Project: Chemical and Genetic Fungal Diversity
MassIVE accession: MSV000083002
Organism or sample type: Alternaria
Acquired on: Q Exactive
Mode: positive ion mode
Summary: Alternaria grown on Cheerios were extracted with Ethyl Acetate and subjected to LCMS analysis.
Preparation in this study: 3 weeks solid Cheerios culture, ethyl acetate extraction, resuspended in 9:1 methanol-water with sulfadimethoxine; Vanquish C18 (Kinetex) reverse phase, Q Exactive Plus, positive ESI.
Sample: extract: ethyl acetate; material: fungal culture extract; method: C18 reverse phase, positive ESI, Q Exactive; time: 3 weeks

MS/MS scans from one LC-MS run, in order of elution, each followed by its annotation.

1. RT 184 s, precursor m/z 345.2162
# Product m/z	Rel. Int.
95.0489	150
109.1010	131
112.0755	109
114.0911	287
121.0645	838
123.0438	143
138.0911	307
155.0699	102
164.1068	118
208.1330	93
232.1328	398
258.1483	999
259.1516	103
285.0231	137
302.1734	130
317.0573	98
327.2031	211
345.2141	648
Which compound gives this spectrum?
No annotation.

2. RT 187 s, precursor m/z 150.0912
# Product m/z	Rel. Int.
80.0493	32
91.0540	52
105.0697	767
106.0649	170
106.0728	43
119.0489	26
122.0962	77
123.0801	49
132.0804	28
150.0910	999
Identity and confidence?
Ion formula C9H12NO+; adduct and structure open.
Peak assignments: 80.0493 C5H6N+ | 91.0540 C7H7+ | 105.0697 C8H9+ | 106.0649 C7H8N+ | 122.0962 C8H12N+ | 123.0801 C8H11O+ | 150.0910 C9H12NO+ (precursor)

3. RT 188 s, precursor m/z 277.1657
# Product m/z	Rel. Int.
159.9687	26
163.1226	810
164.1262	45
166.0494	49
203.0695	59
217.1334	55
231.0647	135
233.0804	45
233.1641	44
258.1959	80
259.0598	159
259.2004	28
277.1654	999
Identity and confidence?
No confident match or formula.

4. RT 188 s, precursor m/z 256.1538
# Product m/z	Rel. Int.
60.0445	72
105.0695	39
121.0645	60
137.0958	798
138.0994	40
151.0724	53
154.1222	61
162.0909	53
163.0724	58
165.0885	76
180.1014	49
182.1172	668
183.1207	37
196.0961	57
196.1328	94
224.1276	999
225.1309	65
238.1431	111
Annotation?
Ion formula C13H22NO4+; adduct and structure open.
Peak assignments: 60.0445 C2H6NO+ | 121.0645 C8H9O+ | 137.0958 C9H13O+ | 154.1222 C9H16NO+ | 162.0909 C10H12NO+ | 180.1014 C10H14NO2+ | 182.1172 C10H16NO2+ | 196.0961 C10H14NO3+ | 196.1328 C11H18NO2+ | 224.1276 C12H18NO3+ | 238.1431 C13H20NO3+

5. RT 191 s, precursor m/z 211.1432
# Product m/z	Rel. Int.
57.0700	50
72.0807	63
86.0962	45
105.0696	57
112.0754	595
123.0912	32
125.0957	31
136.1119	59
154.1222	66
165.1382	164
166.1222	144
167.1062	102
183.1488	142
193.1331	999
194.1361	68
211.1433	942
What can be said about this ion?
C11H19N2O2+; most likely C11H18N2O2 as [M+H]+. No structure assigned.
Possible structures for C11H18N2O2 [M+H]+ (probability): CC(C)C1N=C(O)C2(C)CCCN2C1=O, p=8% | Cyclo(proline-leucine), CC(C)CC1NC(=O)C2CCCN2C1=O, p=6% | other, p=86%
Peak assignments: 57.0700 C4H9+ | 72.0807 C4H10N+ | 86.0962 C5H12N+ | 105.0696 C8H9+ | 112.0754 C6H10NO+ | 136.1119 C9H14N+ | 154.1222 C9H16NO+ | 165.1382 C10H17N2+ | 166.1222 C10H16NO+ | 167.1062 C10H15O2+ | 183.1488 C10H19N2O+ | 193.1331 C11H17N2O+ | 211.1433 C11H19N2O2+ (precursor)

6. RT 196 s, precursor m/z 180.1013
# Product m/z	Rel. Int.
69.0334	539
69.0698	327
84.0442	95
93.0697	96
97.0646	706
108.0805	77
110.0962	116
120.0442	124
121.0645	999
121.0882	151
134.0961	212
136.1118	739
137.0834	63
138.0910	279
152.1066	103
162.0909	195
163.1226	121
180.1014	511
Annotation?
Ion formula C10H14NO2+; adduct and structure open.
Peak assignments: 69.0334 C4H5O+ | 69.0698 C5H9+ | 84.0442 C4H6NO+ | 93.0697 C7H9+ | 97.0646 C6H9O+ | 108.0805 C7H10N+ | 110.0962 C7H12N+ | 120.0442 C7H6NO+ | 121.0645 C8H9O+ | 121.0882 C8H11N+• | 134.0961 C9H12N+ | 136.1118 C9H14N+ | 138.0910 C8H12NO+ | 152.1066 C9H14NO+ | 162.0909 C10H12NO+ | 180.1014 C10H14NO2+ (precursor)

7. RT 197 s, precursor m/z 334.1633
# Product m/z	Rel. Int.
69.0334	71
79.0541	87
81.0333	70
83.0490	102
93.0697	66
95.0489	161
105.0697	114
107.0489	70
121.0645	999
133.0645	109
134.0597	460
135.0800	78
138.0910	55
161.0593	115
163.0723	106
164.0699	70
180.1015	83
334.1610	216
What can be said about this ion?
C18H24NO5+; most likely C18H23NO5 as [M+H]+. No structure assigned.
Peak assignments: 69.0334 C4H5O+ | 79.0541 C6H7+ | 81.0333 C5H5O+ | 83.0490 C5H7O+ | 93.0697 C7H9+ | 95.0489 C6H7O+ | 105.0697 C8H9+ | 107.0489 C7H7O+ | 121.0645 C8H9O+ | 133.0645 C9H9O+ | 134.0597 C8H8NO+ | 135.0800 C9H11O+ | 138.0910 C8H12NO+ | 161.0593 C10H9O2+ | 164.0699 C9H10NO2+ | 180.1015 C10H14NO2+ | 334.1610 C18H24NO5+ (precursor)

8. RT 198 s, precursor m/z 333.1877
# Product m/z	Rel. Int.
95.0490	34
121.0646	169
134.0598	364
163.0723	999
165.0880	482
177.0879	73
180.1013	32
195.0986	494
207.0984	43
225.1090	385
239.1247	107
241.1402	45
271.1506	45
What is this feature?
C12H25N6O5+; most likely C12H24N6O5 as [M+H]+. No structure assigned.
Possible structures for C12H24N6O5 [M+H]+ (probability): COCN(COC)c1nc(NCO)nc(N(COC)COC)n1, p=47% | COCNc1nc(N(CO)COC)nc(N(COC)COC)n1, p=30% | other, p=23%
Peak assignments: 121.0646 C8H9O+ | 134.0598 C8H8NO+ | 163.0723 C6H7N6+ | 165.0880 C6H9N6+ | 177.0879 C7H9N6+ | 239.1247 C9H15N6O2+ | 241.1402 C9H17N6O2+ | 271.1506 C10H19N6O3+

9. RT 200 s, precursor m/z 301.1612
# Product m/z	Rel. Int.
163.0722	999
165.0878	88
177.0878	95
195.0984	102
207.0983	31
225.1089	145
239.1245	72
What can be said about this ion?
C11H21N6O4+; most likely C11H20N6O4 as [M+H]+. No structure assigned.
Possible structures (probability): COCNc1nc(N(CO)COC)nc(N(CO)COC)n1 as [M+H-H2O]+, p=18% | COCNc1nc(NC(C)=O)nc(N(COC)COC)n1 as [M+H]+, p=7% | COCN(CO)c1nc(NCO)nc(N(COC)COC)n1 as [M+H-H2O]+, p=6% | COCNc1nc(N(C)COC)nc(N(C=O)COC)n1 as [M+H]+, p=4% | other, p=65%
Peak assignments: 163.0722 C6H7N6+ | 165.0878 C6H9N6+ | 195.0984 C7H11N6O+ | 225.1089 C8H13N6O2+ | 239.1245 C9H15N6O2+

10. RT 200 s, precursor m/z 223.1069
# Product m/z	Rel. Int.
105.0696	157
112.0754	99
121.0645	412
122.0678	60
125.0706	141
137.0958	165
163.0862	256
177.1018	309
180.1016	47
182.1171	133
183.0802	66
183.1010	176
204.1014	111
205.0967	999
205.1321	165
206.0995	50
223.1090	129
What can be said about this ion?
C11H15N2O3+; most likely C11H14N2O3 as [M+H]+. No structure assigned.
Peak assignments: 105.0696 C8H9+ | 112.0754 C6H10NO+ | 121.0645 C8H9O+ | 125.0706 C6H9N2O+ | 137.0958 C9H13O+ | 163.0862 C9H11N2O+ | 177.1018 C10H13N2O+ | 180.1016 C10H14NO2+ | 183.1010 C10H15O3+ | 205.0967 C11H13N2O2+ | 223.1090 C11H15N2O3+ (precursor)

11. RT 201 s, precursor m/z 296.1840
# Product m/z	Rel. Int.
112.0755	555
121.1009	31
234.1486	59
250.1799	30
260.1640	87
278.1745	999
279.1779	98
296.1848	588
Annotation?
Ion C16H26NO4+; neutral C16H25NO4, RDBE 5; structure open.
Peak assignments: 112.0755 C6H10NO+ | 234.1486 C14H20NO2+ | 260.1640 C16H22NO2+ | 278.1745 C16H24NO3+ | 296.1848 C16H26NO4+ (precursor)

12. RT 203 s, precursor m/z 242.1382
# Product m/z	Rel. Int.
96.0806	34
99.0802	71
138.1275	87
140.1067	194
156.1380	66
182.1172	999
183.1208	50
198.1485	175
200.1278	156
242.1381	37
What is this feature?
C12H20NO4+; most likely C12H19NO4 as [M+H]+. No structure assigned.
Peak assignments: 99.0802 C6H11O+ | 138.1275 C9H16N+ | 140.1067 C8H14NO+ | 156.1380 C9H18NO+ | 182.1172 C10H16NO2+ | 198.1485 C11H20NO2+ | 200.1278 C10H18NO3+ | 242.1381 C12H20NO4+ (precursor)
